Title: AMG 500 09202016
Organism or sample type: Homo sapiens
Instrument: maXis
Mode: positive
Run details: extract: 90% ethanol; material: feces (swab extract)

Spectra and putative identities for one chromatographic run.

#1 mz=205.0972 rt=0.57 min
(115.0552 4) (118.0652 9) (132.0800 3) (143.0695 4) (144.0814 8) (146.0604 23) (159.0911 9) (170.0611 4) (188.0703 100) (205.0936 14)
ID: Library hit: Tryptophan; C11H12N2O2; [M+H]+; c1ccc2c(CC(N)C(=O)O)c[nH]c2c1. Ambiguous: O=C(O)CNCc1c[nH]c2ccccc12 fits too.
Peak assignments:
- m/z 115.0552 C9H7+ (C2H6N2O2 lost)
- m/z 118.0652 C8H8N+ (C3H5NO2 lost)
- m/z 132.0800 C9H10N+ (C2H3NO2 lost)
- m/z 144.0814 C10H10N+ (CH3NO2 lost)
- m/z 146.0604 C9H8NO+ (C2H5NO lost)
- m/z 159.0911 C10H11N2+ (CH2O2 lost)
- m/z 188.0703 C11H10NO2+ (NH3 lost)

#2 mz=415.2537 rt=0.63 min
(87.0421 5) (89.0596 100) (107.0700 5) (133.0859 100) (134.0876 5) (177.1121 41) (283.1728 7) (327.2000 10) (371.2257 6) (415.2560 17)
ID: [M+H]+, C18H38O10, OCCOCCOCCOCCOCCOCCOCCOCCOCCO, Nonaethylene glycol [level 2].
Peak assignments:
- m/z 89.0596 C4H9O2+
- m/z 107.0700 C4H11O3+
- m/z 133.0859 C6H13O3+
- m/z 177.1121 C8H17O4+
- m/z 327.2000 C14H31O8+ (C4H8O2 lost)
- m/z 415.2560 precursor

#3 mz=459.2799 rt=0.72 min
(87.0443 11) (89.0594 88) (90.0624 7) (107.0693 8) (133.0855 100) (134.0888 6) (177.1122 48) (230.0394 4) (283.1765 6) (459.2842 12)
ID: C20H42O11, [M+H]+: decaethylene glycol or an isomer (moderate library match). OCCOCCOCCOCCOCCOCCOCCOCCOCCOCCO.
Peak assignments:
- m/z 87.0443 C4H7O2+
- m/z 89.0594 C4H9O2+
- m/z 107.0693 C4H11O3+
- m/z 133.0855 C6H13O3+
- m/z 177.1122 C8H17O4+
- m/z 459.2842 precursor

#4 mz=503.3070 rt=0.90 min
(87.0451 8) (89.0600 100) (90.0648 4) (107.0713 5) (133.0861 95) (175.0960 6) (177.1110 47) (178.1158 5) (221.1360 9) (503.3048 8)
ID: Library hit: undecaethylene glycol; C22H46O12; [M+H]+; OCCOCCOCCOCCOCCOCCOCCOCCOCCOCCOCCO. A positional isomer or stereoisomer could give the same spectrum.
Peak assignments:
- m/z 89.0600 C4H9O2+
- m/z 133.0861 C6H13O3+
- m/z 175.0960 C8H15O4+
- m/z 503.3048 precursor

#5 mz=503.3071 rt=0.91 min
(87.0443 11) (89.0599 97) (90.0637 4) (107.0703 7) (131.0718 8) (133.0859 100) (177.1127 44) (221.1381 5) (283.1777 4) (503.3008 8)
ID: undecaethylene glycol, C22H46O12, [M+H]+, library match (level 2). SMILES OCCOCCOCCOCCOCCOCCOCCOCCOCCOCCOCCO.
Peak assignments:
- m/z 87.0443 C4H7O2+
- m/z 89.0599 C4H9O2+
- m/z 107.0703 C4H11O3+
- m/z 133.0859 C6H13O3+
- m/z 177.1127 C8H17O4+
- m/z 221.1381 C10H21O5+
- m/z 503.3008 precursor

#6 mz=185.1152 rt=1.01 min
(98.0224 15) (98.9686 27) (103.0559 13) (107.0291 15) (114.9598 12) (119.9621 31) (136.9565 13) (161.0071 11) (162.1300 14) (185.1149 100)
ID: No annotation.

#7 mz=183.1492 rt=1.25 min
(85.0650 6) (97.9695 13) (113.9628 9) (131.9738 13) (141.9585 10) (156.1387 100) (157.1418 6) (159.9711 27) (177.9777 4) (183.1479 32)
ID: Likely formula C10H18N2O ([M+H]+, ion C10H19N2O+). (p = 0.92).
Peak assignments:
- m/z 85.0650 C5H9O+ (C5H10N2 lost)
- m/z 156.1387 C9H18NO+ (HCN lost)
- m/z 183.1479 precursor

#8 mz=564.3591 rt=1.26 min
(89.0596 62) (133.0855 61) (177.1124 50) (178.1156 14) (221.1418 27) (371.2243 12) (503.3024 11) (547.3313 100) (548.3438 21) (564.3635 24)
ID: Ion formula C24H54NO13+; adduct and structure open. Likely class: Organooxygen compounds. (p = 1.00).
Peak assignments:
- m/z 89.0596 C4H9O2+
- m/z 133.0855 C6H13O3+
- m/z 177.1124 C8H17O4+
- m/z 221.1418 C13H19NO2+•
- m/z 547.3313 C24H51O13+ (NH3 lost)
- m/z 564.3635 precursor

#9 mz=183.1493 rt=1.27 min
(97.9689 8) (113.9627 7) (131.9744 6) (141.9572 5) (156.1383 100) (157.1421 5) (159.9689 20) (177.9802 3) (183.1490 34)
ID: Likely formula C10H18N2O ([M+H]+, ion C10H19N2O+). (p = 0.92).
Peak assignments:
- m/z 156.1383 C9H18NO+ (HCN lost)
- m/z 183.1490 precursor

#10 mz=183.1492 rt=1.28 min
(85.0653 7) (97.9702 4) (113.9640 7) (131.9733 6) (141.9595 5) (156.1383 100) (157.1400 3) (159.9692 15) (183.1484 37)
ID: Likely formula C10H18N2O ([M+H]+, ion C10H19N2O+). (p = 0.92).
Peak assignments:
- m/z 85.0653 C5H9O+ (C5H10N2 lost)
- m/z 156.1383 C9H18NO+ (HCN lost)
- m/z 183.1484 precursor

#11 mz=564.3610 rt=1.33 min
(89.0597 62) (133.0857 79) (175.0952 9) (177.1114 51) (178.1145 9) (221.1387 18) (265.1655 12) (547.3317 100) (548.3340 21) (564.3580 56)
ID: Level 3: C24H50O13 | [M+NH4]+ | dodecaethylene glycol or isomer | OCCOCCOCCOCCOCCOCCOCCOCCOCCOCCOCCOCCO.
Peak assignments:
- m/z 89.0597 C4H9O2+
- m/z 133.0857 C6H13O3+
- m/z 177.1114 C8H17O4+
- m/z 221.1387 C10H21O5+
- m/z 265.1655 C12H25O6+
- m/z 547.3317 C24H51O13+ (NH3 lost)
- m/z 564.3580 precursor

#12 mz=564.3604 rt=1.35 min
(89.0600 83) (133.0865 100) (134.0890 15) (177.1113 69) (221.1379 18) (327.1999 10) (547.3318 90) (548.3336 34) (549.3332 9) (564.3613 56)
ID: Level 3: C24H50O13 | [M+NH4]+ | dodecaethylene glycol or isomer | OCCOCCOCCOCCOCCOCCOCCOCCOCCOCCOCCOCCO.
Peak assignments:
- m/z 89.0600 C4H9O2+
- m/z 133.0865 C6H13O3+
- m/z 177.1113 C8H17O4+
- m/z 221.1379 C10H21O5+
- m/z 547.3318 C24H51O13+ (NH3 lost)
- m/z 564.3613 precursor

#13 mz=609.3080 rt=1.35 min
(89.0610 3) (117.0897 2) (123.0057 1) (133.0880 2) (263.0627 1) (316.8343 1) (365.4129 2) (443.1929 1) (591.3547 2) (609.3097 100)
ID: Unassigned.

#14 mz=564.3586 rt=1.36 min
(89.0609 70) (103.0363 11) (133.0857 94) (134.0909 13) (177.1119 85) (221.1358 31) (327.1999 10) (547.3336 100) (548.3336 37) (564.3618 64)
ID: Best structure, with high confidence: dodecaethylene glycol, OCCOCCOCCOCCOCCOCCOCCOCCOCCOCCOCCOCCO (C24H50O13, [M+NH4]+). (p = 0.95).
Peak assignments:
- m/z 133.0857 C6H13O3+
- m/z 177.1119 C8H17O4+
- m/z 327.1999 C14H31O8+
- m/z 547.3336 C24H51O13+ (NH3 lost)
- m/z 564.3618 precursor
Candidates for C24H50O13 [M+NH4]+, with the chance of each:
- dodecaethylene glycol, OCCOCCOCCOCCOCCOCCOCCOCCOCCOCCOCCOCCO: 95%
- none of these: 5%

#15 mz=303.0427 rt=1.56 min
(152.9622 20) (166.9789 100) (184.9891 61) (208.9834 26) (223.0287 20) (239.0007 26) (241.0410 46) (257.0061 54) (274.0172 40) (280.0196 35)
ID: Unassigned.

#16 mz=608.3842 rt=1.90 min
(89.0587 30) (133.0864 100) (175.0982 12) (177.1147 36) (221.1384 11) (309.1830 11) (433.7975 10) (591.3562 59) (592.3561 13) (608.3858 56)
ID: Ion formula C26H58NO14+; adduct and structure open. (p = 0.94).
Peak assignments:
- m/z 89.0587 C4H9O2+
- m/z 133.0864 C6H13O3+
- m/z 175.0982 C11H13NO+•
- m/z 177.1147 C11H15NO+•
- m/z 221.1384 C10H21O5+
- m/z 591.3562 C26H55O14+ (NH3 lost)
- m/z 592.3561 C25H54NO14+ (CH4 lost)
- m/z 608.3858 precursor

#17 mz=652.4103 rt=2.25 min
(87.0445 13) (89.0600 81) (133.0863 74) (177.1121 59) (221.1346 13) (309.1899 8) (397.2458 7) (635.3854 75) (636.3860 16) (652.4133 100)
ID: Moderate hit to HO-PEG14-OH, OCCOCCOCCOCCOCCOCCOCCOCCOCCOCCOCCOCCOCCOCCO; C28H58O15 as [M+NH4]+. The formula is firmer than the structure.
Peak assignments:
- m/z 87.0445 C4H7O2+
- m/z 89.0600 C4H9O2+
- m/z 133.0863 C6H13O3+
- m/z 177.1121 C8H17O4+
- m/z 635.3854 C28H59O15+ (NH3 lost)
- m/z 652.4133 precursor

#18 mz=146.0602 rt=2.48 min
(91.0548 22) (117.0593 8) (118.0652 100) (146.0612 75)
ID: Ion formula C9H8NO+; adduct and structure open. (p = 1.00).
Peak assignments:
- m/z 91.0548 C7H7+ (C2HNO lost)
- m/z 118.0652 C8H8N+ (CO lost)
- m/z 146.0612 precursor

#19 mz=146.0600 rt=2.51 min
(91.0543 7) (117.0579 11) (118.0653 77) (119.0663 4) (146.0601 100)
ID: Ion formula C9H8NO+; adduct and structure open. (p = 1.00).
Peak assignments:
- m/z 91.0543 C7H7+ (C2HNO lost)
- m/z 117.0579 C8H7N+•
- m/z 118.0653 C8H8N+ (CO lost)
- m/z 146.0601 precursor

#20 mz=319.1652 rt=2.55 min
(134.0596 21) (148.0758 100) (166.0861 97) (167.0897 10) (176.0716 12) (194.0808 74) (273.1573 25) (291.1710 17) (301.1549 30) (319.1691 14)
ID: Likely formula C17H22N2O4 ([M+H]+, ion C17H23N2O4+). (p = 0.95).
Peak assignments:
- m/z 134.0596 C8H8NO+
- m/z 148.0758 C9H10NO+
- m/z 166.0861 C9H12NO2+
- m/z 194.0808 C10H12NO3+
- m/z 291.1710 C16H23N2O3+ (CO lost)
- m/z 301.1549 C17H21N2O3+ (H2O lost)

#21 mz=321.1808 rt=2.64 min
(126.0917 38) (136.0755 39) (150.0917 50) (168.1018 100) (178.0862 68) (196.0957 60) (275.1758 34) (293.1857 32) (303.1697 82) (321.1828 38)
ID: Likely formula C17H24N2O4 ([M+H]+, ion C17H25N2O4+). (p = 0.89).
Peak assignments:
- m/z 126.0917 C7H12NO+
- m/z 136.0755 C8H10NO+
- m/z 150.0917 C9H12NO+
- m/z 168.1018 C9H14NO2+
- m/z 178.0862 C10H12NO2+
- m/z 275.1758 C16H23N2O2+ (CH2O2 lost)
- m/z 293.1857 C16H25N2O3+ (CO lost)
- m/z 303.1697 C17H23N2O3+ (H2O lost)
- m/z 321.1828 precursor

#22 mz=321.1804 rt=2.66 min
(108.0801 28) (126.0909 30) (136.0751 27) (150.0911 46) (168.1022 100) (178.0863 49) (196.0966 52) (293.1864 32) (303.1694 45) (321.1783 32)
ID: Likely formula C17H24N2O4 ([M+H]+, ion C17H25N2O4+). (p = 0.90).
Peak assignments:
- m/z 108.0801 C7H10N+
- m/z 126.0909 C7H12NO+
- m/z 136.0751 C8H10NO+
- m/z 150.0911 C9H12NO+
- m/z 168.1022 C9H14NO2+
- m/z 178.0863 C10H12NO2+
- m/z 196.0966 C10H14NO3+
- m/z 293.1864 C16H25N2O3+ (CO lost)
- m/z 303.1694 C17H23N2O3+ (H2O lost)
- m/z 321.1783 precursor

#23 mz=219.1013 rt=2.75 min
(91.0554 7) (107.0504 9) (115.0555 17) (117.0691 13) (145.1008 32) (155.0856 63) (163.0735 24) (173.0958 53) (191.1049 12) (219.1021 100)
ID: Likely formula C13H14O3 ([M+H]+, ion C13H15O3+). (p = 0.97).
Peak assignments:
- m/z 117.0691 C9H9+
- m/z 145.1008 C11H13+ (C2H2O3 lost)
- m/z 155.0856 C12H11+ (CH2O2 + H2O lost)
- m/z 173.0958 C12H13O+ (CH2O2 lost)
- m/z 219.1021 precursor
Candidates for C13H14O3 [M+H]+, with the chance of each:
- 2-(2-methyl-3-oxo-1,2-dihydroinden-5-yl)propanoic acid, CC1Cc2ccc(C(C)C(=O)O)cc2C1=O: 12%
- none of these: 88%

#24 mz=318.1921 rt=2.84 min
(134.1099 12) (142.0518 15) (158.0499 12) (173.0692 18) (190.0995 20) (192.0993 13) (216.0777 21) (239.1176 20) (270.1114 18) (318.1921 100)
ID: Unassigned.

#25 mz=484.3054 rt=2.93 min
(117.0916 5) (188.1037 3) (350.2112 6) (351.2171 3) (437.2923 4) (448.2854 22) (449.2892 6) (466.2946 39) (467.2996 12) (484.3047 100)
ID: Best ion formula, uncertain: C29H42NO5+. (p = 0.81).
Peak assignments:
- m/z 117.0916 C6H13O2+
- m/z 350.2112 C23H28NO2+
- m/z 351.2171 C20H31O5+
- m/z 437.2923 C28H39NO3+•
- m/z 448.2854 C29H38NO3+ (2 H2O lost)
- m/z 466.2946 C29H40NO4+ (H2O lost)
- m/z 484.3047 precursor

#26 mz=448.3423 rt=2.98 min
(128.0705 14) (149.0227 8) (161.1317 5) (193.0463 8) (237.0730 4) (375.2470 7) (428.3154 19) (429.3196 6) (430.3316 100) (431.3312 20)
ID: Ion formula C27H46NO4+; adduct and structure open. Likely class: Steroids and steroid derivatives. (p = 1.00).
Peak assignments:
- m/z 128.0705 C6H10NO2+
- m/z 149.0227 C8H5O3+
- m/z 161.1317 C12H17+
- m/z 430.3316 C27H44NO3+ (H2O lost)

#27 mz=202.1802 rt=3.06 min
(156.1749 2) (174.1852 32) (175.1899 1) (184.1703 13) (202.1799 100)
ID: Likely formula C11H23NO2 ([M+H]+, ion C11H24NO2+). (p = 0.97).
Peak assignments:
- m/z 156.1749 C10H22N+ (CH2O2 lost)
- m/z 174.1852 C10H24NO+ (CO lost)
- m/z 184.1703 C11H22NO+ (H2O lost)
- m/z 202.1799 precursor
Candidates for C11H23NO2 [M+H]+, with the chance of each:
- CCCCCCCCN(C=O)CCO (in silico): 18%
- none of these: 82%

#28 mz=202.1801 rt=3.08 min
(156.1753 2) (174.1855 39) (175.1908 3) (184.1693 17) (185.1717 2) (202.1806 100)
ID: Likely formula C11H23NO2 ([M+H]+, ion C11H24NO2+). (p = 0.97).
Peak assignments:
- m/z 156.1753 C10H22N+ (CH2O2 lost)
- m/z 174.1855 C10H24NO+ (CO lost)
- m/z 184.1693 C11H22NO+ (H2O lost)
- m/z 202.1806 precursor
Candidates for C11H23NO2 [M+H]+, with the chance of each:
- CCCCCCCCN(C=O)CCO (in silico): 18%
- none of these: 82%

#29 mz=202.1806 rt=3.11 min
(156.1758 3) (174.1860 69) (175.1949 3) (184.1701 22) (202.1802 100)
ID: Likely formula C11H23NO2 ([M+H]+, ion C11H24NO2+). (p = 0.97).
Peak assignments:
- m/z 174.1860 C10H24NO+ (CO lost)
- m/z 184.1701 C11H22NO+ (H2O lost)
- m/z 202.1802 precursor
Candidates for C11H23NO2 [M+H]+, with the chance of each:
- CCCCCCCCN(C=O)CCO (in silico): 18%
- none of these: 82%

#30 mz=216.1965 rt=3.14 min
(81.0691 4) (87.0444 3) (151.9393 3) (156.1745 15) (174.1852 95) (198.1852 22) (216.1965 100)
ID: Likely formula C12H25NO2 ([M+H]+, ion C12H26NO2+). (p = 0.99).
Peak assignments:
- m/z 156.1745 C10H22N+ (C2H4O2 lost)
- m/z 174.1852 C10H24NO+ (C2H2O lost)
- m/z 198.1852 C12H24NO+ (H2O lost)
- m/z 216.1965 precursor
Candidates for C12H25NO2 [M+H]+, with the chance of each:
- CCCCCCCCN(CCO)C(C)=O (in silico): 20%
- none of these: 80%

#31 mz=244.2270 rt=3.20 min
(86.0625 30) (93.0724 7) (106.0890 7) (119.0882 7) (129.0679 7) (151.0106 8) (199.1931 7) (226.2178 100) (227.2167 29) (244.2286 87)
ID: Unassigned.

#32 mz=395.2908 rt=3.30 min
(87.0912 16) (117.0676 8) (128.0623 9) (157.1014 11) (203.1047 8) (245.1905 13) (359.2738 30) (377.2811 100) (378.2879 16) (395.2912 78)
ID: Ion formula C22H39N2O4+; adduct and structure open. (p = 0.97).
Peak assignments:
- m/z 87.0912 C4H11N2+
- m/z 157.1014 C12H13+
- m/z 245.1905 C17H25O+
- m/z 377.2811 C22H37N2O3+ (H2O lost)
- m/z 378.2879 C22H38N2O3+•
- m/z 395.2912 precursor

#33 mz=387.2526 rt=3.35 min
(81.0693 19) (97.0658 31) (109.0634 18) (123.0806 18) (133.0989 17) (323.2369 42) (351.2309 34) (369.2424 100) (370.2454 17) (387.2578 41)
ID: Ion formula C24H35O4+; adduct and structure open. Likely class: Steroids and steroid derivatives. (p = 1.00).
Peak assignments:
- m/z 81.0693 C6H9+
- m/z 123.0806 C8H11O+
- m/z 323.2369 C23H31O+ (CH2O2 + H2O lost)
- m/z 351.2309 C24H31O2+ (2 H2O lost)
- m/z 369.2424 C24H33O3+ (H2O lost)

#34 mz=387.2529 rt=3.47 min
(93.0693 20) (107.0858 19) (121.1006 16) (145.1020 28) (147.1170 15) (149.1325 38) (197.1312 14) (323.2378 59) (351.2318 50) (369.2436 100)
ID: Level 3: related to the [M+H-H2O]+ ion of Gitoxigenin, CC12CCC(O)CC1CCC1C2CCC2(C)C(C3=CC(=O)OC3)C(O)CC12O, with +CH2 (+14.0157 Da). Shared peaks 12, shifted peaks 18. That gives C24H35O4+. The formula is firmer than the structure.
Peak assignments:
- m/z 93.0693 C7H9+
- m/z 107.0858 C8H11+
- m/z 121.1006 C9H13+
- m/z 145.1020 C11H13+
- m/z 147.1170 C11H15+
- m/z 149.1325 C11H17+
- m/z 323.2378 C23H31O+ (CH2O2 + H2O lost)
- m/z 351.2318 C24H31O2+ (2 H2O lost)
- m/z 369.2436 C24H33O3+ (H2O lost)

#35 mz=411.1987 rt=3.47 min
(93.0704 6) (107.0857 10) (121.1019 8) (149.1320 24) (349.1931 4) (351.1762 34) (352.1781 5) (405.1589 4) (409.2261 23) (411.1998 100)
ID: Likely formula C19H32O8 ([M+Na]+, ion C19H32NaO8+). (p = 0.95).
Peak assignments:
- m/z 93.0704 C7H9+
- m/z 107.0857 C8H11+
- m/z 121.1019 C9H13+
- m/z 149.1320 C11H17+
- m/z 351.1762 C17H28NaO6+ (C2H4O2 lost)
- m/z 411.1998 precursor

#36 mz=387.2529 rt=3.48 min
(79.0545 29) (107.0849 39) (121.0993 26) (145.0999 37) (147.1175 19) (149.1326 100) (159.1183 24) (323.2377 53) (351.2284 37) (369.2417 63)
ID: Ion formula C24H35O4+; adduct and structure open. (p = 0.99).
Peak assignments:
- m/z 79.0545 C6H7+
- m/z 107.0849 C8H11+
- m/z 147.1175 C11H15+
- m/z 149.1326 C11H17+
- m/z 323.2377 C23H31O+ (CH2O2 + H2O lost)
- m/z 369.2417 C24H33O3+ (H2O lost)

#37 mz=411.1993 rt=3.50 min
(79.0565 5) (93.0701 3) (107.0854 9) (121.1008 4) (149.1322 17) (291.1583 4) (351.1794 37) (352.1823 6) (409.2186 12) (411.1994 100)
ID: Likely formula C19H32O8 ([M+Na]+, ion C19H32NaO8+). (p = 0.94).
Peak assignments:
- m/z 93.0701 C7H9+
- m/z 107.0854 C8H11+
- m/z 121.1008 C9H13+
- m/z 149.1322 C11H17+
- m/z 291.1583 C17H23O4+
- m/z 351.1794 C19H27O6+ (H5NaO2 lost)
- m/z 411.1994 precursor

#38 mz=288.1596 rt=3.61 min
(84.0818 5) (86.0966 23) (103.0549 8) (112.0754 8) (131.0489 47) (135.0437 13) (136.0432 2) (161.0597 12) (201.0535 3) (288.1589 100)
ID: Likely formula C17H21NO3 ([M+H]+, ion C17H22NO3+). (p = 0.98).
Peak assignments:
- m/z 86.0966 C5H12N+
- m/z 103.0549 C8H7+
- m/z 112.0754 C6H10NO+
- m/z 131.0489 C9H7O+
- m/z 135.0437 C8H7O2+
- m/z 161.0597 C10H9O2+
- m/z 288.1589 precursor
Candidates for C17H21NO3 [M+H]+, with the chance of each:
- 5-(1,3-benzodioxol-5-yl)-1-piperidin-1-ylpent-4-en-1-one, O=C(CCC=Cc1ccc2c(c1)OCO2)N1CCCCC1 (in silico): 15%
- none of these: 85%
